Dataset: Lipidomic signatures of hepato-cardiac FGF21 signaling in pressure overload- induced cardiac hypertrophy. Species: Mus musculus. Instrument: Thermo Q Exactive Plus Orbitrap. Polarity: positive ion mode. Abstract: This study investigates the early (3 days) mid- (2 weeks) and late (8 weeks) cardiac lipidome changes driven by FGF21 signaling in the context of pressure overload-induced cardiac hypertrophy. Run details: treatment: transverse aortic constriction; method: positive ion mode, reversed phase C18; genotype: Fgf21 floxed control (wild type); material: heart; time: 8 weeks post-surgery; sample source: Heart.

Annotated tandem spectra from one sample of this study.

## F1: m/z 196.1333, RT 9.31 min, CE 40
56.050:17[C3H6N+] 58.066:100[C3H8N+] 67.055:9[C5H7+] 70.066:45[C4H8N+] 72.082:23[C4H10N+] 82.066:17[C5H8N+] 84.081:66[C5H10N+] 85.077:18 94.066:11[C6H8N+] 96.045:10[C5H6NO+] 96.081:19[C6H10N+] 97.077:13 98.097:12[C6H12N+] 108.081:20[C7H10N+] 110.097:35[C7H12N+] 111.092:9 112.076:23[C6H10NO+] 122.097:14 124.112:51[C8H14N+] 125.108:33 126.092:12[C7H12NO+] 127.095:13 127.123:19 136.076:73[C8H10NO+] 136.112:12[C9H14N+] 137.108:17 138.091:20[C8H12NO+] 139.086:14 139.123:22 153.102:13 153.139:15 154.087:17[C8H12NO2+] 154.123:18[C9H16NO+] 167.154:29 179.154:26 196.133:37[precursor]
Assignment: Ion formula C11H18NO2+; adduct and structure open. Confidence 0.98.

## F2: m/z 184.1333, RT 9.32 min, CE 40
56.051:4 57.071:10[C4H9+] 58.066:36[C3H8N+] 67.055:10[C5H7+] 70.066:3 71.050:4 72.082:6[C4H10N+] 81.071:3 82.066:11[C5H8N+] 84.082:68[C5H10N+] 85.065:41[C5H9O+] 85.077:6 86.080:3 86.097:8[C5H12N+] 88.076:12[C4H10NO+] 95.086:4 96.081:5[C6H10N+] 97.065:7[C6H9O+] 98.097:7[C6H12N+] 100.076:18[C5H10NO+] 108.081:27[C7H10N+] 109.065:6[C7H9O+] 112.076:4 122.097:4 123.081:7[C8H11O+] 124.076:7[C7H10NO+] 124.112:14[C8H14N+] 125.000:8 126.092:100[C7H12NO+] 137.096:25[C9H13O+] 141.092:7[C8H13O2+] 142.123:15[C8H16NO+] 155.107:4 166.123:84[C10H16NO+] 167.106:5 184.133:100[precursor]
Assignment: Ion formula C10H18NO2+; adduct and structure open. Confidence 0.99.

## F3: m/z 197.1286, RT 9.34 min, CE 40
56.050:26[C3H6N+] 58.066:51[C3H8N+] 70.066:61[C4H8N+] 72.082:100[C4H10N+] 82.066:14[C5H8N+] 84.082:41[C5H10N+] 85.066:10[C5H9O+] 94.066:9[C6H8N+] 95.086:9[C7H11+] 96.081:14[C6H10N+] 99.092:32[C5H11N2+] 108.081:18[C7H10N+] 109.102:10[C8H13+] 110.061:23[C6H8NO+] 110.097:53[C7H12N+] 111.081:48[C7H11O+] 112.076:20[C6H10NO+] 112.113:12[C7H14N+] 122.097:14 124.112:17[C8H14N+] 125.096:37[C8H13O+] 126.092:37[C7H12NO+] 136.112:48[C9H14N+] 137.096:14[C9H13O+] 137.107:10[C8H13N2+] 138.091:11[C8H12NO+] 140.107:97[C8H14NO+] 142.123:14[C8H16NO+] 150.128:20 154.123:64[C9H16NO+] 155.081:10 179.119:8[C10H15N2O+] 179.154:90 180.138:45 180.173:9 197.128:76[precursor]
Assignment: Ion formula C10H17N2O2+; adduct and structure open. Confidence 0.94.

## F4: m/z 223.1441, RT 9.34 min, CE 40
58.066:47[C3H8N+] 70.066:100[C4H8N+] 84.082:41[C5H10N+] 85.077:20[C4H9N2+] 94.066:21[C6H8N+] 96.081:44[C6H10N+] 97.077:45[C5H9N2+] 97.085:19 98.061:36[C5H8NO+] 98.079:23 98.097:88[C6H12N+] 108.081:48[C7H10N+] 109.085:25 110.097:29[C7H12N+] 111.092:29[C6H11N2+] 122.097:28 123.092:29[C7H11N2+] 124.113:22[C8H14N+] 126.092:35[C7H12NO+] 127.095:25 135.092:26 137.107:33[C8H13N2+] 138.092:23[C8H12NO+] 140.107:17[C8H14NO+] 148.076:42[C9H10NO+] 150.128:19[C10H16N+] 154.123:46[C9H16NO+] 163.123:18[C10H15N2+] 165.101:16 165.139:23[C10H17N2+] 166.123:42 177.139:37[C11H17N2+] 179.127:31 181.133:17 205.134:26[C12H17N2O+] 223.145:69[precursor]
Assignment: Ion formula C12H19N2O2+; adduct and structure open. This ion alone may not settle the call. Confidence 0.96.

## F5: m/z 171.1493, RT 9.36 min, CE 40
55.055:18[C4H7+] 56.050:14[C3H6N+] 58.066:71[C3H8N+] 67.055:7[C5H7+] 69.071:7[C5H9+] 70.066:34[C4H8N+] 71.050:6[C4H7O+] 71.061:5[C3H7N2+] 71.069:17 72.045:36[C3H6NO+] 72.082:4[C4H10N+] 73.077:4 83.086:10[C6H11+] 84.081:7[C5H10N+] 85.065:95[C5H9O+] 89.072:31[C3H9N2O+] 96.081:13[C6H10N+] 98.097:11[C6H12N+] 109.101:4[C8H13+] 111.081:18[C7H11O+] 111.092:13[C6H11N2+] 112.076:6[C6H10NO+] 112.112:35[C7H14N+] 113.108:16[C6H13N2+] 114.092:10[C6H12NO+] 125.096:3 125.107:3 127.112:7[C8H15O+] 128.107:6[C7H14NO+] 129.102:7[C6H13N2O+] 129.110:11 130.086:3 153.102:4 153.139:5[C9H17N2+] 154.123:25[C9H16NO+] 171.149:100[precursor]
Assignment: Ion C9H19N2O+, likely [M+H]+ of C9H18N2O; structure open. Confidence 0.77.

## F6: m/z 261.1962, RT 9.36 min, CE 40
58.066:3 70.066:3 84.081:4 107.074:3 120.081:3 132.081:4[C9H10N+] 134.097:8 135.092:2 144.080:3 146.060:5[C9H8NO+] 146.096:3 147.091:3 148.112:6 149.106:6 149.116:4 160.076:15[C10H10NO+] 160.112:4 161.084:8 161.107:5 162.092:20[C10H12NO+] 175.122:3 177.138:3 178.135:4 184.112:2 185.108:5 186.115:100[C12H14N2+•] 187.123:2 188.107:6 189.138:3 201.102:3 201.139:24[C13H17N2+] 203.118:4 204.102:7 204.154:4 218.166:2 261.197:66[precursor]
Assignment: Ion formula C16H25N2O+; adduct and structure open. This ion alone may not settle the call. Confidence 0.92.

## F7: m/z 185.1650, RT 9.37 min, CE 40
58.066:72[C3H8N+] 59.069:13 67.055:11[C5H7+] 70.066:47[C4H8N+] 72.082:52[C4H10N+] 82.066:10[C5H8N+] 84.082:100[C5H10N+] 85.066:42[C5H9O+] 85.077:21[C4H9N2+] 85.085:43 86.069:26 88.076:11[C4H10NO+] 97.077:22[C5H9N2+] 98.097:14[C6H12N+] 99.081:84[C6H11O+] 100.076:14[C5H10NO+] 101.080:13 108.081:13[C7H10N+] 109.085:25 110.097:11[C7H12N+] 112.112:21[C7H14N+] 125.097:56[C8H13O+] 125.107:11[C7H13N2+] 125.116:13 126.092:38[C7H12NO+] 126.128:45[C8H16N+] 127.095:77 127.123:16[C7H15N2+] 138.100:20 141.127:17[C9H17O+] 143.082:45 143.126:16 167.116:11 167.128:83 168.138:65[C10H18NO+] 185.163:36
Assignment: Ion formula C10H21N2O+; adduct and structure open. Confidence 0.92.

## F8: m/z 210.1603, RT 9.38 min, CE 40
55.055:9[C4H7+] 56.050:20[C3H6N+] 58.066:47[C3H8N+] 70.066:10[C4H8N+] 72.082:6[C4H10N+] 81.058:6 82.066:5[C5H8N+] 84.082:31[C5H10N+] 85.077:6[C4H9N2+] 94.066:4 96.081:38[C6H10N+] 97.077:4[C5H9N2+] 97.089:4 98.097:21[C6H12N+] 108.081:6[C7H10N+] 110.097:9[C7H12N+] 111.092:4 122.097:6 124.087:4[C6H10N3+] 124.113:4[C8H14N+] 125.108:6[C7H13N2+] 126.092:7[C7H12NO+] 136.112:4 137.107:4 138.092:4[C8H12NO+] 138.128:40[C9H16N+] 139.123:8[C8H15N2+] 141.139:7[C8H17N2+] 150.092:25[C9H12NO+] 152.107:5[C9H14NO+] 153.101:6 153.139:100[C9H17N2+] 167.154:10[C10H19N2+] 168.102:6 193.170:5 210.163:21[precursor]
Assignment: Ion formula C11H20N3O+; adduct and structure open. This ion alone may not settle the call. Confidence 0.96.
